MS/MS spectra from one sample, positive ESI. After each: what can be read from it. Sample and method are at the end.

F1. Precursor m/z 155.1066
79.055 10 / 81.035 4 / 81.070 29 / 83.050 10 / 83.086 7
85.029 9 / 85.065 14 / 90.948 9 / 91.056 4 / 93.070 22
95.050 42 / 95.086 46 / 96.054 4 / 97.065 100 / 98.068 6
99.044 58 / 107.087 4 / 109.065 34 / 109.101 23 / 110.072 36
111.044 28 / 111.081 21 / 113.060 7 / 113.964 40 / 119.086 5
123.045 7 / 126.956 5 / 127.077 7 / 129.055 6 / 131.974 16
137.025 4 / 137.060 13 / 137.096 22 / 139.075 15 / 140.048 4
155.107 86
Composition C9H15O2+; not identified further. Retention time: 1.5 min.
Peaks: 155.107: C9H15O2+ (precursor) | 139.075: C8H11O2+ | 137.096: C9H13O+ | 119.086: C9H11+ | 113.060: C6H9O2+ | 111.081: C7H11O+ | 111.044: C6H7O2+ | 109.101: C8H13+ | 109.065: C7H9O+ | 99.044: C5H7O2+ | 97.065: C6H9O+ | 95.086: C7H11+ | 95.050: C6H7O+ | 93.070: C7H9+ | 85.065: C5H9O+ | 85.029: C4H5O2+ | 83.086: C6H11+ | 83.050: C5H7O+ | 81.070: C6H9+ | 79.055: C6H7+

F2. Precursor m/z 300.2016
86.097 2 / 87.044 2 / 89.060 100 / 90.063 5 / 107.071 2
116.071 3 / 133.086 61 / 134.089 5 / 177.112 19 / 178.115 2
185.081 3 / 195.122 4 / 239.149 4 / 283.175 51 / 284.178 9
Hexaethylene glycol, OCCOCCOCCOCCOCCOCCO; C12H26O7, [M+NH4]+. No standard was run. Likely class: Organooxygen compounds. Retention time: 1.6 min.
Peaks: 283.175: C12H27O7+ | 133.086: C6H13O3+ (*CCOCCOCCO) | 89.060: C4H9O2+ (*CCOCCO)
Structure candidates for C12H26O7 [M+NH4]+, most likely first: Hexaethylene glycol, OCCOCCOCCOCCOCCOCCO (0.93) | other (0.07)

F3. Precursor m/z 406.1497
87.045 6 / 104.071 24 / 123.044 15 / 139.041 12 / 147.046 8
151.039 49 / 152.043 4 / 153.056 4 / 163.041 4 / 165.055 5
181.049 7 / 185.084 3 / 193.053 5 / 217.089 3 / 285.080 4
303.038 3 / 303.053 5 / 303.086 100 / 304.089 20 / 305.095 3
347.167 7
Ion C20H24NO8+, likely [M+H]+ of C20H23NO8; structure open. Likely class: Flavonoids. Retention time: 1.6 min.
Peaks: 303.086: C16H15O6+ | 181.049: C9H9O4+ | 165.055: C9H9O3+ | 151.039: C8H7O3+ | 123.044: C7H7O2+ | 104.071: C4H10NO2+ | 87.045: C4H7O2+
Structure candidates for C20H23NO8 [M+H]+, most likely first: O=C(O)CCCNCc1c(O)cc(O)c2c1OC(c1ccc(O)c(O)c1)C(O)C2 (in silico) (0.20) | other (0.80)

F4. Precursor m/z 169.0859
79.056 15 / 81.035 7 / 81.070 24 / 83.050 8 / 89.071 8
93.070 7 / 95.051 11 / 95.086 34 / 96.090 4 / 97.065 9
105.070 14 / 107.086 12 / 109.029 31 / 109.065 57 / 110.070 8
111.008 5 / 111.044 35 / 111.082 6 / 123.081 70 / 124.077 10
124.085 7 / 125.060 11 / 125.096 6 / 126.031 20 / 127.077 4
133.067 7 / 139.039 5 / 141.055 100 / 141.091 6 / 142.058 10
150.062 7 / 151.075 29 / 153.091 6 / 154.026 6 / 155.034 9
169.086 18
Composition C9H13O3+; not identified further. Retention time: 1.4 min.
Peaks: 169.086: C9H13O3+ (precursor) | 151.075: C9H11O2+ | 141.091: C8H13O2+ | 141.055: C7H9O3+ | 139.039: C7H7O3+ | 126.031: C6H6O3+• | 125.060: C7H9O2+ | 111.044: C6H7O2+ | 111.008: C5H3O3+ | 109.065: C7H9O+ | 109.029: C6H5O2+ | 107.086: C8H11+ | 105.070: C8H9+ | 97.065: C6H9O+ | 95.086: C7H11+ | 93.070: C7H9+ | 83.050: C5H7O+ | 81.070: C6H9+

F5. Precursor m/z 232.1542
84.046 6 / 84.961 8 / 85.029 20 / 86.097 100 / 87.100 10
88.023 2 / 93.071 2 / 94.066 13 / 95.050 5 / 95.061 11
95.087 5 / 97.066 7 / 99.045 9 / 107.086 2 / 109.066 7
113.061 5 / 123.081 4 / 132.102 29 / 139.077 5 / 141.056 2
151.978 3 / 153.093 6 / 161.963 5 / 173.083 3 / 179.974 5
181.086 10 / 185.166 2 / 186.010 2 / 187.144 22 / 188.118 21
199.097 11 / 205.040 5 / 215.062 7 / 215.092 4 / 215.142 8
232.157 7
Composition C11H22NO4+; not identified further. Likely class: Carboxylic acids and derivatives. Retention time: 0.7 min.
Peaks: 132.102: C6H14NO2+ | 99.045: C5H7O2+ | 94.066: C6H8N+ | 86.097: C5H12N+ | 85.029: C4H5O2+

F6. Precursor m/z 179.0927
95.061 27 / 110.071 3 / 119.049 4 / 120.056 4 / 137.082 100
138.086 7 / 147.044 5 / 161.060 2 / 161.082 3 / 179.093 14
Ion formula probably C8H11N4O+. Retention time: 0.0 min.
Peaks: 179.093: C8H11N4O+ (precursor) | 137.082: C6H9N4+ | 120.056: C6H6N3+ | 95.061: C5H7N2+

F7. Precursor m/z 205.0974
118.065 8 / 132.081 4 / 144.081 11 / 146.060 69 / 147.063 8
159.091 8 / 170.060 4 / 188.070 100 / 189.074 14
[M+H]+ of Tryptophan (C11H12N2O2); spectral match. NC(Cc1c[nH]c2ccccc12)C(=O)O Could also be O=C(O)CNCc1c[nH]c2ccccc12. Class: Indoles and derivatives. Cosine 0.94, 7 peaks. Retention time: 1.1 min.
Peaks: 188.070: C11H10NO2+ | 170.060: C11H8NO+ | 159.091: C10H11N2+ | 146.060: C9H8NO+ | 144.081: C10H10N+ | 132.081: C9H10N+ | 118.065: C8H8N+

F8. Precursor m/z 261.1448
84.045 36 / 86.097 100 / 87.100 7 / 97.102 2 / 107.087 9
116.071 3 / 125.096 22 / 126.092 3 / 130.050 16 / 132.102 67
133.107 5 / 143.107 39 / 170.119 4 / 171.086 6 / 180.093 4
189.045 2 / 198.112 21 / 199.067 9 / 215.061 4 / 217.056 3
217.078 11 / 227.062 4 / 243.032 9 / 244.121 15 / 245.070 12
[M+H]+ of C11H20N2O5. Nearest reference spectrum gamma-Glutamylleucine, CC(C)CC(NC(=O)CCC(N)C(=O)O)C(=O)O; the fit is partial, so an isomer is as likely. Compound class: Carboxylic acids and derivatives. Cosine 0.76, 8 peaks. Retention time: 0.9 min.
Peaks: 198.112: C10H16NO3+ | 132.102: C6H14NO2+ | 130.050: C5H8NO3+ | 86.097: C5H12N+ | 84.045: C4H6NO+

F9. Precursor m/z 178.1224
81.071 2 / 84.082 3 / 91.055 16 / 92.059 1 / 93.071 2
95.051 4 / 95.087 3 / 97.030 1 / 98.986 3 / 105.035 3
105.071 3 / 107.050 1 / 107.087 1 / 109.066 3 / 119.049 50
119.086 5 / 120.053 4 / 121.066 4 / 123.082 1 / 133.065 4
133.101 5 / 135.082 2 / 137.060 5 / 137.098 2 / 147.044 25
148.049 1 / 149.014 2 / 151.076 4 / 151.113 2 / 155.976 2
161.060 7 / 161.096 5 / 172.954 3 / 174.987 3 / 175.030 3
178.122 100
Composition C11H16NO+; not identified further. Retention time: 1.5 min.
Peaks: 178.122: C11H16NO+ (precursor) | 161.096: C11H13O+ | 151.113: C10H15O+ | 133.101: C10H13+ | 133.065: C9H9O+ | 119.086: C9H11+ | 119.049: C8H7O+ | 91.055: C7H7+

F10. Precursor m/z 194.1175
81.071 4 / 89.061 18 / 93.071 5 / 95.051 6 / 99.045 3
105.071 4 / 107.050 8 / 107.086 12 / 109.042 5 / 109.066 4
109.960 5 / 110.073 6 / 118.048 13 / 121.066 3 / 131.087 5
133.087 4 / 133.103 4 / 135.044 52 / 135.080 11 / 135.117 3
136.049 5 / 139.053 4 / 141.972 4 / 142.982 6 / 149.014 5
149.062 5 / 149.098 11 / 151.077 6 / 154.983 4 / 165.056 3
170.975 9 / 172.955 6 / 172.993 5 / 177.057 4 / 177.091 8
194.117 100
Composition C11H16NO2+; not identified further. Retention time: 1.0 min.
Peaks: 194.117: C11H16NO2+ (precursor) | 177.091: C11H13O2+ | 135.117: C10H15+ | 135.044: C8H7O2+ | 121.066: C8H9O+ | 107.086: C8H11+ | 107.050: C7H7O+ | 99.045: C5H7O2+

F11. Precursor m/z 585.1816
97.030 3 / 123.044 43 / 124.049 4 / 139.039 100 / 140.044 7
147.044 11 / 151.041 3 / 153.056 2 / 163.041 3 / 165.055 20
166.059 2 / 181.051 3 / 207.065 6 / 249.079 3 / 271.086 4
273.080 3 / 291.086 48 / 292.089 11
Composition C26H33O15+; not identified further. Likely class: Flavonoids. Retention time: 1.6 min.
Peaks: 291.086: C15H15O6+ | 207.065: C11H11O4+ | 165.055: C9H9O3+ | 147.044: C9H7O2+ | 139.039: C7H7O3+ | 123.044: C7H7O2+

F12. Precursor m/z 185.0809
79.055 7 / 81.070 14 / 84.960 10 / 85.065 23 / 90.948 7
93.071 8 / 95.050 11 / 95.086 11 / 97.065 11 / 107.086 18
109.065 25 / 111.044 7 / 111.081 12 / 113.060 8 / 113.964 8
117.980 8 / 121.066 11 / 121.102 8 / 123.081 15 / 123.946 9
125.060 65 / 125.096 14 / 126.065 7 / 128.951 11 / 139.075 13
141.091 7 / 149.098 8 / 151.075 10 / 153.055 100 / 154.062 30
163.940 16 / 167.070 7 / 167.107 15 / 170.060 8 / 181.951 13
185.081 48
Composition C9H13O4+; not identified further. Retention time: 1.1 min.
Peaks: 185.081: C9H13O4+ (precursor) | 167.070: C9H11O3+ | 154.062: C8H10O3+• | 153.055: C8H9O3+ | 141.091: C8H13O2+ | 139.075: C8H11O2+ | 125.060: C7H9O2+ | 113.060: C6H9O2+ | 111.081: C7H11O+ | 111.044: C6H7O2+ | 109.065: C7H9O+ | 107.086: C8H11+ | 97.065: C6H9O+ | 95.086: C7H11+ | 95.050: C6H7O+ | 85.065: C5H9O+ | 81.070: C6H9+ | 79.055: C6H7+

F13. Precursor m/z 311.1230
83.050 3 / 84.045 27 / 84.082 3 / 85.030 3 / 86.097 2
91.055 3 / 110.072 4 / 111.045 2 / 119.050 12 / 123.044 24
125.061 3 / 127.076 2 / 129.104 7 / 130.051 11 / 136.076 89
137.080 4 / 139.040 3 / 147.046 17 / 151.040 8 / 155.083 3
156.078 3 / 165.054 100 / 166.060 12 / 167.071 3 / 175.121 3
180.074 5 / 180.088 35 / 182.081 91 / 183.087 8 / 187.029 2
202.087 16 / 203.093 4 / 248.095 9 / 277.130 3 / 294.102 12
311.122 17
C14H18N2O6, seen as [M+H]+. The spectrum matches Glutamyltyrosine, NC(CCC(O)=NC(Cc1ccc(O)cc1)C(=O)O)C(=O)O (MSI level 2). No standard was run, so an isomer is possible. Belongs to Organic acids and derivatives / Carboxylic acids and derivatives. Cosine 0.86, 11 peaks. Retention time: 0.7 min.
Peaks: 311.122: C14H19N2O6+ (precursor) | 202.087: C12H12NO2+ | 182.081: C9H12NO3+ | 165.054: C9H9O3+ (*C(Cc1ccc(O)cc1)C(=O)O) | 136.076: C8H10NO+ tyrosine immonium | 123.044: C7H7O2+ | 84.045: C4H6NO+

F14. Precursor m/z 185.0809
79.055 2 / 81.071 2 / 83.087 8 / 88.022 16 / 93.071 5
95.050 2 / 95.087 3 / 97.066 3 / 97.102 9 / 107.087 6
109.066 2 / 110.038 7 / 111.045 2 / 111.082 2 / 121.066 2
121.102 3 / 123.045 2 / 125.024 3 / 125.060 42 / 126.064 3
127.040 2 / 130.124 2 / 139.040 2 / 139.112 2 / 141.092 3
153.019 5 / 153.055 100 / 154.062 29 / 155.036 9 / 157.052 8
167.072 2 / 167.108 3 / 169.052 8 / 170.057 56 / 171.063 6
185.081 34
Ion C9H13O4+, likely [M+H]+ of C9H12O4; structure open. Likely class: Phenols. Retention time: 0.0 min.
Peaks: 185.081: C9H13O4+ (precursor) | 170.057: C8H10O4+• | 154.062: C8H10O3+• | 153.055: C8H9O3+ | 125.060: C7H9O2+ | 93.071: C7H9+

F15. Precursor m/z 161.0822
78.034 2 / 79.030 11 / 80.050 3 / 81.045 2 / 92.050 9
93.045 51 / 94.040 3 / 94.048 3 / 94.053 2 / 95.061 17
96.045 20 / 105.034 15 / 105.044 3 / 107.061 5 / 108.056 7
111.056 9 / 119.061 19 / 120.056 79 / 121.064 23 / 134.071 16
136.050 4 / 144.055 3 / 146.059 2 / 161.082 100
Composition C8H9N4+; not identified further. Retention time: 0.1 min.
Peaks: 161.082: C8H9N4+ (precursor) | 134.071: C7H8N3+ | 121.064: C6H7N3+• | 120.056: C6H6N3+ | 119.061: C7H7N2+ | 108.056: C5H6N3+ | 107.061: C6H7N2+ | 95.061: C5H7N2+ | 93.045: C5H5N2+ | 92.050: C6H6N+ | 79.030: C4H3N2+

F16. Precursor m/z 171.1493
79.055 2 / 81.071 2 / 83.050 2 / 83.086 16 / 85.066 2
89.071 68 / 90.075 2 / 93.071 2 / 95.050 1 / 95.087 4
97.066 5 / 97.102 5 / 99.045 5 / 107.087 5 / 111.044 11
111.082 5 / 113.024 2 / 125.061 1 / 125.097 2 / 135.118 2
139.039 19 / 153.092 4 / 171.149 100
Ion C9H19N2O+, likely [M+H]+ of C9H18N2O; structure open. Retention time: 0.0 min.
Peaks: 171.149: C9H19N2O+ (precursor) | 89.071: C3H9N2O+ | 83.086: C6H11+
Structure candidates for C9H18N2O [M+H]+, most likely first: 3-Cyclohexyl-1,1-dimethylurea, CN(C)C(=O)NC1CCCCC1 (0.25) | 1-Cyclohexyl-3-ethylurea, CCNC(=O)NC1CCCCC1 (0.05) | other (0.70)

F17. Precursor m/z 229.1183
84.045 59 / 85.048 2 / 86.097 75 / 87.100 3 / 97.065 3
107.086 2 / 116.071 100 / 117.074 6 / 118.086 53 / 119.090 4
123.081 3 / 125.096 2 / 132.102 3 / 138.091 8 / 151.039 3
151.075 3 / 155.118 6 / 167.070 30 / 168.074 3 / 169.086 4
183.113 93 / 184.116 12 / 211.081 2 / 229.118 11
Level 3: C10H16N2O4 | [M+H]+ | Pyroglutamylvaline or isomer | CC(C)C(NC(=O)C1CCC(=O)N1)C(=O)O. Belongs to Organic acids and derivatives / Carboxylic acids and derivatives. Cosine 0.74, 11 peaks. Retention time: 0.9 min.
Peaks: 229.118: C10H17N2O4+ (precursor) | 183.113: C9H15N2O2+ | 155.118: C8H15N2O+ | 138.091: C8H12NO+ | 118.086: C5H12NO2+ | 116.071: C5H10NO2+ | 86.097: C5H12N+ | 84.045: C4H6NO+

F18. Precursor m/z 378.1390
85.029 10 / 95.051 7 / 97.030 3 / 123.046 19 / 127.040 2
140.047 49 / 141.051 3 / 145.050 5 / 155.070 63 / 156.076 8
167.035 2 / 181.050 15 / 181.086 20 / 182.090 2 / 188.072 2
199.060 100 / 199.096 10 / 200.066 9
Glucosyringic acid, COc1cc(C(=O)O)cc(OC)c1OC1OC(CO)C(O)C(O)C1O or a close isomer (C15H20O10, [M+NH4]+). Likely class: Tannins. Retention time: 1.1 min.
Peaks: 199.096: C10H15O4+ | 199.060: C9H11O5+ | 181.086: C10H13O3+ | 181.050: C9H9O4+ | 155.070: C8H11O3+ | 145.050: C6H9O4+ | 140.047: C7H8O3+• | 85.029: C4H5O2+
Structure candidates for C15H20O10 [M+NH4]+, most likely first: Glucosyringic acid, COc1cc(C(=O)O)cc(OC)c1OC1OC(CO)C(O)C(O)C1O (0.40) | Benzoic acid + 1O, 2MeO, O-Hex, COc1cc(C(=O)OC2OC(CO)C(O)C(O)C2O)cc(OC)c1O (0.12) | other (0.48)

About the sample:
Organism or sample type: Homo sapiens
Mass spectrometer: Q Exactive
Preparation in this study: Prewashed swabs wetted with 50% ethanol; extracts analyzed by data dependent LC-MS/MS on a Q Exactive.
Study design: Skin and clothing surfaces of volunteers were swabbed to map the chemicals found on the body and belongings. Samples from head, hands, face, pants and shoes were collected from several volunteers and analyzed by untargeted MS/MS.
Material: skin and surface swab
Extract: 50% ethanol swab
Study: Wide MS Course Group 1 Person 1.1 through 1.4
